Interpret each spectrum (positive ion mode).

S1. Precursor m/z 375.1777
72.082:3[C4H10N+] 84.046:4[C4H6NO+] 86.098:4[C5H12N+] 128.072:3[C6H10NO2+] 138.056:4[C7H8NO2+] 244.108:4[C10H16N2O5+•] 256.107:5[C11H16N2O5+•] 257.114:3 310.118:4[C14H18N2O6+•] 311.125:3[C14H19N2O6+ (loss of C2H8O2)] 316.129:9[C13H20N2O7+•] 331.152:16[C14H23N2O7+ (loss of C2H4O)] 360.154:5[C15H24N2O8+•] 375.180:100[C16H27N2O8+ precursor]
Likely formula C16H26N2O8 ([M+H]+, ion C16H27N2O8+). Estimated probability 0.90. Eluted at 122 s.

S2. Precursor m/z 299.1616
70.067:6[C4H8N+] 86.098:3[C5H12N+] 111.045:3[C6H7O2+] 126.056:4[C6H8NO2+] 152.072:4[C8H10NO2+] 224.116:9 225.125:12[C11H17N2O3+ (loss of C3H6O2)] 239.141:7[C12H19N2O3+ (loss of C2H4O2)] 252.112:18[C12H16N2O4+•] 253.120:14[C12H17N2O4+ (loss of C2H6O)] 255.099:5[C11H15N2O5+ (loss of C3H8)] 281.115:7 284.139:10[C13H20N2O5+•] 299.162:100[C14H23N2O5+ precursor]
Tentative composition C14H23N2O5+. Estimated probability 0.80. Eluted at 128 s.

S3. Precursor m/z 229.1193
70.067:22[C4H8N+] 82.067:35[C5H8N+] 86.098:31[C5H12N+] 110.061:100[C6H8NO+] 111.045:18[C6H7O2+] 116.072:33[C5H10NO2+] 127.088:34[C6H11N2O+] 128.072:40[C6H10NO2+] 151.088:39[C8H11N2O+ (loss of C2H6O3)] 152.072:39[C8H10NO2+ (loss of C2H7NO2)] 169.098:76[C8H13N2O2+ (loss of C2H4O2)] 170.082:20[C8H12NO3+ (loss of C2H5NO)] 211.109:38[C10H15N2O3+ (loss of H2O)] 229.119:26[C10H17N2O4+ precursor]
Composition C10H17N2O4+; not identified further. Estimated probability 1.00. Eluted at 129 s.
Chance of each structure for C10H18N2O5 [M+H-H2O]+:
- CC(=O)NC1C(O)OC(C)C(O)C1NC(C)=O, p=0.05
- 2,4-diacetamido-2,4,6-trideoxy-altrose, CC(=O)NC1C(C)OC(O)C(NC(C)=O)C1O, p=0.05
- none of these, p=0.90

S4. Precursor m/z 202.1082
75.045:72[C3H7O2+] 83.050:25[C5H7O+] 84.046:100[C4H6NO+] 86.098:29[C5H12N+] 96.046:20[C5H6NO+] 97.066:22[C6H9O+] 99.045:66[C5H7O2+] 110.061:19[C6H8NO+ (loss of C3H8O3)] 111.045:29[C6H7O2+ (loss of C3H9NO2)] 125.061:26[C7H9O2+ (loss of C2H7NO2)] 126.056:24[C6H8NO2+ (loss of C3H8O2)] 128.072:37[C6H10NO2+ (loss of C3H6O2)] 142.087:25[C7H12NO2+ (loss of C2H4O2)] 202.109:46[C9H16NO4+ precursor]
Composition C9H16NO4+; not identified further. Estimated probability 0.99. Eluted at 136 s.

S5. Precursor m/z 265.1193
83.050:4[C5H7O+] 84.046:11[C4H6NO+] 85.030:3[C4H5O2+] 86.098:5[C5H12N+] 111.045:5[C6H7O2+] 126.056:20[C6H8NO2+] 128.072:6[C6H10NO2+] 219.116:4[C12H15N2O2+ (loss of CH2O2)] 221.130:3[C12H17N2O2+ (loss of CO2)] 232.120:5 247.110:23[C13H15N2O3+ (loss of H2O)] 247.146:5 248.091:4 265.121:100[C13H17N2O4+ precursor]
Composition C13H17N2O4+; not identified further. Estimated probability 0.96. Eluted at 136 s.
Chance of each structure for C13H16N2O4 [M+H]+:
- 6-aminohexahydrofuro[3,2-b]furan-3-yl phenylcarbamate, NC1COC2C(OC(=O)Nc3ccccc3)COC12, p=0.06
- O=C(Nc1ccccc1)NC1COC2C(O)COC12, p=0.05
- none of these, p=0.89

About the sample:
Listed for the study as a whole: Synechococcus, environmental samples
Acquired on: Q Exactive
Method: Pos mode, MS2
Material: marine DOM
Data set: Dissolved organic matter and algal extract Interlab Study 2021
